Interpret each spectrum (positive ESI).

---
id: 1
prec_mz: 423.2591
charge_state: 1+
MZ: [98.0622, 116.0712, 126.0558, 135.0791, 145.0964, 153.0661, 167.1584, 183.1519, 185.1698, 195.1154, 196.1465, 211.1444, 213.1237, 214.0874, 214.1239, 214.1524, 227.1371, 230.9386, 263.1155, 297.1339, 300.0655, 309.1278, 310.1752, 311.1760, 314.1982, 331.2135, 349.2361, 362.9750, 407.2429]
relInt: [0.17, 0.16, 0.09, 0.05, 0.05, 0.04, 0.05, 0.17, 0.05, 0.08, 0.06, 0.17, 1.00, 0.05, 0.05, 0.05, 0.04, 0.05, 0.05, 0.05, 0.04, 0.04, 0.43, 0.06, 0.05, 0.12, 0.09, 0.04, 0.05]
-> C21H35N4O5+; most likely C21H34N4O5 as [M+H]+. No structure assigned. RT 2.2 min.
Chance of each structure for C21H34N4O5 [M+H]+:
- CC(C)CC(N)C(=O)N1CCCC1C(=O)N1CCCC1C(=O)N1CCCC1C(=O)O (in silico), p=12%
- CCC(C)C(N)C(=O)N1CCCC1C(=O)N1CCCC1C(=O)N1CCCC1C(=O)O (in silico), p=9%
- not listed, p=79%
Annotated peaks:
- 331.2135 C18H27N4O2+ (loss of C3H8O3)
- 314.1982 C16H28NO5+ (loss of C5H7N3)
- 310.1752 C15H24N3O4+ (loss of C6H11NO)
- 263.1155 C12H15N4O3+ (loss of C9H20O2)
- 227.1371 C6H19N4O5+ (loss of C15H16)
- 214.1239 C14H16NO+
- 214.0874 C13H12NO2+
- 213.1237 C10H17N2O3+
- 211.1444 C11H19N2O2+
- 153.0661 C7H9N2O2+
- 126.0558 C6H8NO2+
- 116.0712 C5H10NO2+

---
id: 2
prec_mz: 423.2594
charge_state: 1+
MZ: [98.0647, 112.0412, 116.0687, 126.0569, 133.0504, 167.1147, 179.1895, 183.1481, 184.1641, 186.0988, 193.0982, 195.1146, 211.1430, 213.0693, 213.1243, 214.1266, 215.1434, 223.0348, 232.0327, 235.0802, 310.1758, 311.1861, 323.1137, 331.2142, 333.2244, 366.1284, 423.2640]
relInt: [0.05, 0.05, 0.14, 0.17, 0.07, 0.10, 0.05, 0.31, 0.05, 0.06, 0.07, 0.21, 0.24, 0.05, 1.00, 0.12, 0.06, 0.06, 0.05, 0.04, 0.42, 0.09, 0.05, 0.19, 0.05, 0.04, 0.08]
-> C21H35N4O5+; most likely C21H34N4O5 as [M+H]+. No structure assigned. RT 2.2 min.
Chance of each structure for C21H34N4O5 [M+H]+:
- CC(C)CC(N)C(=O)N1CCCC1C(=O)N1CCCC1C(=O)N1CCCC1C(=O)O (in silico), p=12%
- CCC(C)C(N)C(=O)N1CCCC1C(=O)N1CCCC1C(=O)N1CCCC1C(=O)O (in silico), p=9%
- not listed, p=79%
Annotated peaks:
- 423.2640 precursor
- 331.2142 C18H27N4O2+ (loss of C3H8O3)
- 310.1758 C15H24N3O4+ (loss of C6H11NO)
- 223.0348 C9H7N2O5+
- 215.1434 C15H19O+
- 213.1243 C10H17N2O3+
- 213.0693 C17H9+
- 195.1146 C10H15N2O2+
- 193.0982 C10H13N2O2+
- 167.1147 C4H15N4O3+

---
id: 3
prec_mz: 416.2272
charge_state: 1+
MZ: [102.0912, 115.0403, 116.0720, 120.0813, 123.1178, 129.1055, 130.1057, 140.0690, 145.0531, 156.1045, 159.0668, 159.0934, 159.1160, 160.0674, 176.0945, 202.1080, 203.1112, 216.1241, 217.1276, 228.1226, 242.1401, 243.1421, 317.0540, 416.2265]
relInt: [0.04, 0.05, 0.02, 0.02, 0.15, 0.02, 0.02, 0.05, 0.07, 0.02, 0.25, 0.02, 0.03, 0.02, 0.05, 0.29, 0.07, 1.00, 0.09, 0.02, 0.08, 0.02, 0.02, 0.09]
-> C20H34NO8+; most likely C20H33NO8 as [M+H]+. No structure assigned. RT 2.8 min.
Chance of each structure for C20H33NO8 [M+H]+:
- COC(=O)CCC(=O)OCCN1C(C)(C)CC(OC(=O)CCC(=O)O)CC1(C)C (in silico), p=17%
- not listed, p=83%
Annotated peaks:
- 416.2265 precursor
- 242.1401 C12H20NO4+ (loss of C8H14O4)
- 216.1241 C10H18NO4+
- 202.1080 C9H16NO4+
- 159.0668 C7H11O4+
- 123.1178 C9H15+
- 115.0403 C5H7O3+

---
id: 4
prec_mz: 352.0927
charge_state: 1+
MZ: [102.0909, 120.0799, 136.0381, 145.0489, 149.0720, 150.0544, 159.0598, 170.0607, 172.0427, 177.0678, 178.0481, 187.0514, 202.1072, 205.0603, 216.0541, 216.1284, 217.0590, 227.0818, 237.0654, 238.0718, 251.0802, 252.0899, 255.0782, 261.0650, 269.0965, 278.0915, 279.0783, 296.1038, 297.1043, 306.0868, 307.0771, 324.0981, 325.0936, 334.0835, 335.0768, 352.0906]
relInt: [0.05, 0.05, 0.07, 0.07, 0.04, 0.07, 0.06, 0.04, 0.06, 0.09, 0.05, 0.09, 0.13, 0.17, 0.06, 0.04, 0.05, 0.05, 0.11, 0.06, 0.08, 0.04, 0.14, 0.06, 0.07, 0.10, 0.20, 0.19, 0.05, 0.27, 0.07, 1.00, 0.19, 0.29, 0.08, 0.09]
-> C18H14N3O5+; most likely C18H13N3O5 as [M+H]+. No structure assigned. RT 3.0 min.
Annotated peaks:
- 352.0906 precursor
- 334.0835 C18H12N3O4+ (loss of H2O)
- 324.0981 C17H14N3O4+ (loss of CO)
- 306.0868 C17H12N3O3+ (loss of CH2O2)
- 296.1038 C16H14N3O3+ (loss of C2O2)
- 279.0783 C16H11N2O3+ (loss of C2H3NO2)
- 261.0650 C16H9N2O2+ (loss of C2H5NO3)
- 255.0782 C14H11N2O3+ (loss of C4H3NO2)
- 237.0654 C14H9N2O2+ (loss of C4H5NO3)
- 227.0818 C13H11N2O2+ (loss of C5H3NO3)
- 205.0603 C10H9N2O3+ (loss of C8H5NO2)
- 187.0514 C10H7N2O2+ (loss of C8H7NO3)
- 150.0544 C8H8NO2+
- 149.0720 C8H9N2O+

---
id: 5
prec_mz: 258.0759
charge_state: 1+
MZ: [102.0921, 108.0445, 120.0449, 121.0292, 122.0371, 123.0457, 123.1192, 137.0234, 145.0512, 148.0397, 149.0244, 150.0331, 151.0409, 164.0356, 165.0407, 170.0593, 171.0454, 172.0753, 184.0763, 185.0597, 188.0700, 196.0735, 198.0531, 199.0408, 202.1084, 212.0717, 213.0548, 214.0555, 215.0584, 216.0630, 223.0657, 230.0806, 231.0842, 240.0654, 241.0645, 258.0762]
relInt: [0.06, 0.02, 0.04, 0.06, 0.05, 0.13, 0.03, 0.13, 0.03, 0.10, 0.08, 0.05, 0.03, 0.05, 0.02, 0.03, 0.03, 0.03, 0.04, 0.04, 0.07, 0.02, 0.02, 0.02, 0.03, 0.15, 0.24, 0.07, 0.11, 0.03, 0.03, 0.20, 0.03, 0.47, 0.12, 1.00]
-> C14H12NO4+; most likely C14H11NO4 as [M+H]+. No structure assigned. RT 3.2 min.
Chance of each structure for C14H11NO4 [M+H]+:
- Clitocybin A, O=C1c2cc(O)cc(O)c2CN1c1ccc(O)cc1, p=15%
- not listed, p=85%
Annotated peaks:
- 258.0762 precursor
- 240.0654 C14H10NO3+ (loss of H2O)
- 230.0806 C13H12NO3+ (loss of CO)
- 215.0584 C12H9NO3+•
- 213.0548 C13H9O3+ (loss of CH3NO)
- 212.0717 C13H10NO2+ (loss of CH2O2)
- 199.0408 C12H7O3+ (loss of C2H5NO)
- 188.0700 C11H10NO2+ (loss of C3H2O2)
- 185.0597 C12H9O2+ (loss of C2H3NO2)
- 184.0763 C12H10NO+ (loss of C2H2O3)
- 172.0753 C11H10NO+ (loss of C3H2O3)
- 171.0454 C11H7O2+ (loss of C3H5NO2)
- 164.0356 C8H6NO3+ (loss of C6H6O)
- 149.0244 C8H5O3+ (loss of C6H7NO)
- 148.0397 C8H6NO2+ (loss of C6H6O2)
- 137.0234 C7H5O3+ (loss of C7H7NO)
- 122.0371 C7H6O2+•
- 121.0292 C7H5O2+ (loss of C7H7NO2)
- 120.0449 C7H6NO+ (loss of C7H6O3)
- 108.0445 C6H6NO+ (loss of C8H6O3)

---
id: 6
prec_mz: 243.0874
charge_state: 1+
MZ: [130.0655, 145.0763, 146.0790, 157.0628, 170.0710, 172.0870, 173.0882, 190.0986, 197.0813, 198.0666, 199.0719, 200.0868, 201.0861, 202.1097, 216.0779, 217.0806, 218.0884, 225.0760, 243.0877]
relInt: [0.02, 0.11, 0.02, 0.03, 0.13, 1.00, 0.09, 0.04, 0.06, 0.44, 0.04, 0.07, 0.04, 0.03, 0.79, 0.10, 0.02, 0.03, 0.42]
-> Neutral formula C12H10N4O2 ([M+H]+); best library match lumichrome, SMILES Cc1cc2nc3nc(O)nc(O)c3nc2cc1C. (Organoheterocyclic compounds > Pteridines and derivatives). RT 3.3 min.
Annotated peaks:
- 243.0877 precursor
- 216.0779 C11H10N3O2+ (loss of HCN)
- 198.0666 C11H8N3O+ (loss of CH3NO)
- 172.0870 C10H10N3+ (loss of C2HNO2)
- 170.0710 C10H8N3+ (loss of C2H3NO2)
- 145.0763 C9H9N2+ (loss of C3H2N2O2)
- 130.0655 C9H8N+ (loss of C3H3N3O2)

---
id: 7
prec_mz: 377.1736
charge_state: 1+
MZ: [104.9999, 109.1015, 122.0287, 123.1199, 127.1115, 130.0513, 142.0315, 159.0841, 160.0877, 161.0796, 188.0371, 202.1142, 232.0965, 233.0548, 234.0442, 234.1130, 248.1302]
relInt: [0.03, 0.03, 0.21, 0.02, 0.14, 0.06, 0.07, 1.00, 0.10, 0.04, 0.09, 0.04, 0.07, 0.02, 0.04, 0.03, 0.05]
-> C16H29N2O6S+; most likely C16H28N2O6S as [M+H]+. No structure assigned. Likely class: Carboxylic acids and derivatives. RT 3.4 min.
Chance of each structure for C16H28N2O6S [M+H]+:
- CCCCCC(=O)CCSCC(NC(=O)CCC(N)C(=O)O)C(=O)O (in silico), p=19%
- not listed, p=81%
Annotated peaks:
- 248.1302 C14H18NO3+ (loss of C2H11NO3S)
- 232.0965 C13H14NO3+ (loss of C3H15NO3S)
- 159.0841 C8H15OS+
- 142.0315 C6H8NOS+
- 130.0513 C5H8NO3+
- 127.1115 C8H15O+

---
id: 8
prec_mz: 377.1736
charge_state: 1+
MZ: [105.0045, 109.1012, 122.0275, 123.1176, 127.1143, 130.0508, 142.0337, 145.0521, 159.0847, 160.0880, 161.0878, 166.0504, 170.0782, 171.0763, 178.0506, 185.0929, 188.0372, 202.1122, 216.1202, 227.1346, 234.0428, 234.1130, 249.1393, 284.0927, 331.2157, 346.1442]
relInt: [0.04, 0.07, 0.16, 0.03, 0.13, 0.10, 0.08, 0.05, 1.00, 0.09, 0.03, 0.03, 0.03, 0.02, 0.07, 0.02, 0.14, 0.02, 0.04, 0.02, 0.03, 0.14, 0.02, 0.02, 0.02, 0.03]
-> C16H29N2O6S+; most likely C16H28N2O6S as [M+H]+. No structure assigned. Likely class: Carboxylic acids and derivatives. RT 3.5 min.
Chance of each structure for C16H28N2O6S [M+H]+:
- CCCCCC(=O)CCSCC(NC(=O)CCC(N)C(=O)O)C(=O)O (in silico), p=19%
- not listed, p=81%
Annotated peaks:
- 234.1130 C13H16NO3+ (loss of C3H13NO3S)
- 178.0506 C9H8NO3+ (loss of C7H21NO3S)
- 159.0847 C8H15OS+
- 142.0337 C6H8NOS+
- 130.0508 C5H8NO3+
- 122.0275 C3H8NO2S+
- 109.1012 C8H13+

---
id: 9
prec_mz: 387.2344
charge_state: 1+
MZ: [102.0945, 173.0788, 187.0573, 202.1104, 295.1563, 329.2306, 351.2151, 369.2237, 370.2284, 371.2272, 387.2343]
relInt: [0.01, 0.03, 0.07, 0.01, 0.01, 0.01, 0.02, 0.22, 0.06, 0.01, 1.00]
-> C18H36NaO7+; most likely C18H36O7 as [M+Na]+. No structure assigned. RT 3.8 min.
Chance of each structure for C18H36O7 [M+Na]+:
- [(2R,3R,4R,5S)-2,3,4,5,6-pentahydroxyhexyl] dodecanoate, CCCCCCCCCCCC(=O)OCC(O)C(O)C(O)C(O)CO, p=30%
- CCCCCCCCCCCC(=O)OC(CO)C(O)C(O)C(O)CO, p=17%
- CCCCCCCCCCCC(=O)OC(C(O)CO)C(O)C(O)CO, p=8%
- not listed, p=45%
Annotated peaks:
- 387.2343 precursor
- 369.2237 C18H34NaO6+ (loss of H2O)
- 329.2306 C16H34NaO5+ (loss of C2H2O2)
- 187.0573 C6H12NaO5+
- 173.0788 C6H14NaO4+

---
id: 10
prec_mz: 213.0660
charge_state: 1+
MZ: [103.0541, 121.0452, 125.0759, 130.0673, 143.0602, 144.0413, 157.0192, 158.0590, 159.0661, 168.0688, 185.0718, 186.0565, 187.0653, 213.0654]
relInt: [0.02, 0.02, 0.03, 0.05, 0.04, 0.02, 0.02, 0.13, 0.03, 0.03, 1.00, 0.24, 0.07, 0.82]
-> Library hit: 2-Amino-3H-phenoxazin-3-one; C12H8N2O2; [M+H]+; Nc1cc2nc3ccccc3oc-2cc1=O. (Benzoxazines). RT 3.9 min.
Annotated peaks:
- 213.0654 precursor
- 186.0565 C11H8NO2+ (loss of HCN)
- 185.0718 C11H9N2O+ (loss of CO)
- 143.0602 C9H7N2+ (loss of C3H2O2)

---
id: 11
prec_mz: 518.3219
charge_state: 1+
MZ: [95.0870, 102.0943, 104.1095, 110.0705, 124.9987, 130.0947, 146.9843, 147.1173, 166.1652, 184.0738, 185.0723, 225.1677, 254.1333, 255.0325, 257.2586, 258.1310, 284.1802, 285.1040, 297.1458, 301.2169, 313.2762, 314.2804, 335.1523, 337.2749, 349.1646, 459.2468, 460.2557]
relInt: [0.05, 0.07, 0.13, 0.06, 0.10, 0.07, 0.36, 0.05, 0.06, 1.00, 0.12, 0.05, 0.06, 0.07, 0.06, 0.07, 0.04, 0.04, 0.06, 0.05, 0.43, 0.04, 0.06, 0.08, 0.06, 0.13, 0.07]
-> Composition C24H50NNaO7P+; not identified further. Likely class: Glycerophospholipids. RT 5.9 min.
Annotated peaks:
- 459.2468 C21H41NaO7P+ (loss of C3H9N)
- 337.2749 C21H37O3+ (loss of C3H13NNaO4P)
- 313.2762 C19H37O3+
- 297.1458 C12H26O6P+
- 147.1173 C11H15+
- 146.9843 C4H4O4P+

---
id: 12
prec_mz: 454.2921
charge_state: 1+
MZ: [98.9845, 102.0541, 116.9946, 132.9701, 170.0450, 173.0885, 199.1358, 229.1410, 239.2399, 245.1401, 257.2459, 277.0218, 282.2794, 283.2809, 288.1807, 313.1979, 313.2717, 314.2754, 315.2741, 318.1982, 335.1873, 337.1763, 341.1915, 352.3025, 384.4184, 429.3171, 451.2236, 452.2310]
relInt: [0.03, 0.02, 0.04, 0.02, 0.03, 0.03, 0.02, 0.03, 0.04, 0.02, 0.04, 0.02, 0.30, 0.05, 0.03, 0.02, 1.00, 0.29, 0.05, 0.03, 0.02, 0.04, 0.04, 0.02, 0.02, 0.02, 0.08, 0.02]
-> lysophosphatidylethanolamine; LPE 16:0; C21H44NO7P; [M+H]+. Branching and the place of the chain on the backbone are not determined. RT 6.0 min.
Annotated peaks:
- 282.2794 C18H36NO+ (loss of C3H9O6P)

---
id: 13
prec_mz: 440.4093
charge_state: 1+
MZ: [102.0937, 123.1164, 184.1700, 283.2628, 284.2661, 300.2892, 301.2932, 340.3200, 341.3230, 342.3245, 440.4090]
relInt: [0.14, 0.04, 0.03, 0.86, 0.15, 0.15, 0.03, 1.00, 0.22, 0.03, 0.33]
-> C27H54NO3+; most likely C27H53NO3 as [M+H]+. No structure assigned. RT 6.7 min.
Chance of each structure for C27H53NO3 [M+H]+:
- CCCCCCCCCCCCCCCC(=O)OCCN1C(C)(C)CC(O)CC1(C)C (in silico), p=20%
- not listed, p=80%
Annotated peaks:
- 440.4090 precursor
- 340.3200 C21H42NO2+ (loss of C6H12O)
- 300.2892 C18H38NO2+ (loss of C9H16O)
- 283.2628 C18H35O2+ (loss of C9H19NO)

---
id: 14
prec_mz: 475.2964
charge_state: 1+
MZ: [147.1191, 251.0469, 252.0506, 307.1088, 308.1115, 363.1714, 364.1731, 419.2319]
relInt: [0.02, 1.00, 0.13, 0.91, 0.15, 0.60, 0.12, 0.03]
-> C28H44O4P+; most likely C28H43O4P as [M+H]+. No structure assigned. Likely class: Organic phosphoric acids and derivatives. RT 7.0 min.
Chance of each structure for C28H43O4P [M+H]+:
- bis(2,4-ditert-butylphenyl) hydrogen phosphate, CC(C)(C)c1ccc(OP(=O)(O)Oc2ccc(C(C)(C)C)cc2C(C)(C)C)c(C(C)(C)C)c1, p=30%
- bis(2,6-ditert-butylphenyl) hydrogen phosphate, CC(C)(C)c1cccc(C(C)(C)C)c1OP(=O)(O)Oc1c(C(C)(C)C)cccc1C(C)(C)C, p=7%
- CC(C)(C)CC(C)(C)c1ccc(OP(=O)(O)Oc2ccc(C(C)(C)CC(C)(C)C)cc2)cc1, p=4%
- bis(3,5-ditert-butylphenyl) hydrogen phosphate, CC(C)(C)c1cc(OP(=O)(O)Oc2cc(C(C)(C)C)cc(C(C)(C)C)c2)cc(C(C)(C)C)c1, p=3%
- not listed, p=56%
Annotated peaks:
- 363.1714 C20H28O4P+ (loss of C8H16)
- 307.1088 C16H20O4P+ (loss of C12H24)
- 251.0469 C12H12O4P+

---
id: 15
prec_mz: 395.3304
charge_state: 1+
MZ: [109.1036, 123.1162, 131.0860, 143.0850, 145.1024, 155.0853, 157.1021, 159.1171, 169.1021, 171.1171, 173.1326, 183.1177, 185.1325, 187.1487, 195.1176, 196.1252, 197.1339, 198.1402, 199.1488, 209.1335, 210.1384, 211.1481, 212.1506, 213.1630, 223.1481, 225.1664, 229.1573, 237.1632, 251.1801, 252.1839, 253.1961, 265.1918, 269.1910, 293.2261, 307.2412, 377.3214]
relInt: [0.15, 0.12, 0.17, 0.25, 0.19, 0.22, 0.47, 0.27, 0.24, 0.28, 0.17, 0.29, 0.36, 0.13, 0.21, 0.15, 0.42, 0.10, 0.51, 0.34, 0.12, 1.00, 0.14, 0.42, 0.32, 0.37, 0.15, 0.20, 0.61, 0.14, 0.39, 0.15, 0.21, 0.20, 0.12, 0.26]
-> Composition C28H43O+; not identified further. Likely class: Steroids and steroid derivatives. RT 7.2 min.
Chance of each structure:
- Cerevisterol, CC(C)C(C)C=CC(C)C1CCC2C3=CC(O)C4(O)CC(O)CCC4(C)C3CCC21C as [M+H-2H2O]+, p=16%
- ergosta-5,7,22,24(28)-tetraen-3beta-ol, C=C(C=CC(C)C1CCC2C3=CC=C4CC(O)CCC4(C)C3CCC21C)C(C)C as [M+H]+, p=14%
- 2beta,3beta,12alpha-trihydroxyergosta-7,22-diene, CC(C)C(C)C=CC(C)C1CCC2C3=CCC4CC(O)C(O)CC4(C)C3CC(O)C21C as [M+H-2H2O]+, p=6%
- not listed, p=64%
Annotated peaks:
- 377.3214 C28H41+ (loss of H2O)
- 307.2412 C23H31+ (loss of C5H12O)
- 293.2261 C22H29+ (loss of C6H14O)
- 269.1910 C19H25O+ (loss of C9H18)
- 253.1961 C19H25+ (loss of C9H18O)
- 251.1801 C19H23+ (loss of C9H20O)
- 237.1632 C18H21+ (loss of C10H22O)
- 223.1481 C17H19+ (loss of C11H24O)
- 211.1481 C16H19+ (loss of C12H24O)
- 209.1335 C16H17+ (loss of C12H26O)
- 199.1488 C15H19+ (loss of C13H24O)
- 197.1339 C15H17+ (loss of C13H26O)
- 196.1252 C15H16+•
- 195.1176 C15H15+
- 187.1487 C14H19+
- 185.1325 C14H17+
- 183.1177 C14H15+
- 173.1326 C13H17+
- 171.1171 C13H15+
- 169.1021 C13H13+
- 159.1171 C12H15+
- 157.1021 C12H13+
- 155.0853 C12H11+
- 145.1024 C11H13+
- 143.0850 C11H11+
- 131.0860 C10H11+
- 123.1162 C9H15+

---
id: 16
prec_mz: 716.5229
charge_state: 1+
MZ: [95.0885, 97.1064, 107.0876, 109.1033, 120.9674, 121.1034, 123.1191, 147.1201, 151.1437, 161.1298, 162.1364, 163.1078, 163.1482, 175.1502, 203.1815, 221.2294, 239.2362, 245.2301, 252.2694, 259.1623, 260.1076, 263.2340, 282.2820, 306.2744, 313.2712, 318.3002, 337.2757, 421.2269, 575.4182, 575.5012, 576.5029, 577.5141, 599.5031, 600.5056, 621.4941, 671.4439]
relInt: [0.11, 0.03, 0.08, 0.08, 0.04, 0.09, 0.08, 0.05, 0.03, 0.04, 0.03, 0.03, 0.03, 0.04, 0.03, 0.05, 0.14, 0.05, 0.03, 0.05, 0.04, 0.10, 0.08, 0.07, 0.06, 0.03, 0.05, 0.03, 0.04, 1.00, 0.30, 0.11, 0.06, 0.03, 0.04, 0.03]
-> PE 34:2, C39H74NO8P, [M+H]+; phosphatidylethanolamine by its class-specific fragments. Sum composition; the individual chains are not resolved. RT 8.1 min.
Annotated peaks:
- 337.2757 C21H37O3+
- 282.2820 C18H36NO+
- 239.2362 C16H31O+

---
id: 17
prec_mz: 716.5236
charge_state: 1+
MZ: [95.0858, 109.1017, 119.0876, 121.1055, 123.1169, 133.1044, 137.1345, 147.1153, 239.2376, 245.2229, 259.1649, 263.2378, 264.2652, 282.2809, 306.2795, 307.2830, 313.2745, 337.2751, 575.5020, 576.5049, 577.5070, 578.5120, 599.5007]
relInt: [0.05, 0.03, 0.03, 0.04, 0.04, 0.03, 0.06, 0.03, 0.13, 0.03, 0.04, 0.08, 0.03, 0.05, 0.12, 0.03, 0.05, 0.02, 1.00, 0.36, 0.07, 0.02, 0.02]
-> phosphatidylethanolamine; PE 34:2; C39H74NO8P; [M+H]+. RT 8.1 min.
Annotated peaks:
- 575.5020 C37H67O4+ (loss of C2H8NO4P)
- 313.2745 C19H37O3+
- 306.2795 C20H36NO+
- 282.2809 C18H36NO+
- 263.2378 C18H31O+
- 239.2376 C16H31O+
- 123.1169 C9H15+
- 95.0858 C7H11+

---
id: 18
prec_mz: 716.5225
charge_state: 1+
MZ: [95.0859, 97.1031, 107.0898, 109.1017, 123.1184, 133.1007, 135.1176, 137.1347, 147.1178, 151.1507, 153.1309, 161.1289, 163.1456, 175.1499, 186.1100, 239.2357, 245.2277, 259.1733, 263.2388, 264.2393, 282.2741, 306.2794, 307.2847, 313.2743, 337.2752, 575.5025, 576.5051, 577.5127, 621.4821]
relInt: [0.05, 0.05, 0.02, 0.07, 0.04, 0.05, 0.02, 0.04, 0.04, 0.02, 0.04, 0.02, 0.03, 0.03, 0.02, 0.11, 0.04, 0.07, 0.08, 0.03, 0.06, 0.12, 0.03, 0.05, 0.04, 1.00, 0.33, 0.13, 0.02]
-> Fragments are those of a phosphatidylethanolamine. Mass fits PE 34:2, C39H74NO8P, as [M+H]+. Sum composition; the individual chains are not resolved. RT 8.2 min.
Annotated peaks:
- 575.5025 C37H67O4+ (loss of C2H8NO4P)
- 313.2743 C19H37O3+
- 306.2794 C20H36NO+
- 263.2388 C18H31O+
- 147.1178 C11H15+
- 133.1007 C10H13+
- 109.1017 C8H13+
- 95.0859 C7H11+

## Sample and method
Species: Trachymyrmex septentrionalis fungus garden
Instrument: maXis
Material: fungus garden
Method: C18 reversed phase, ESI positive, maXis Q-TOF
Extract: dichloromethane:methanol 2:1
Title: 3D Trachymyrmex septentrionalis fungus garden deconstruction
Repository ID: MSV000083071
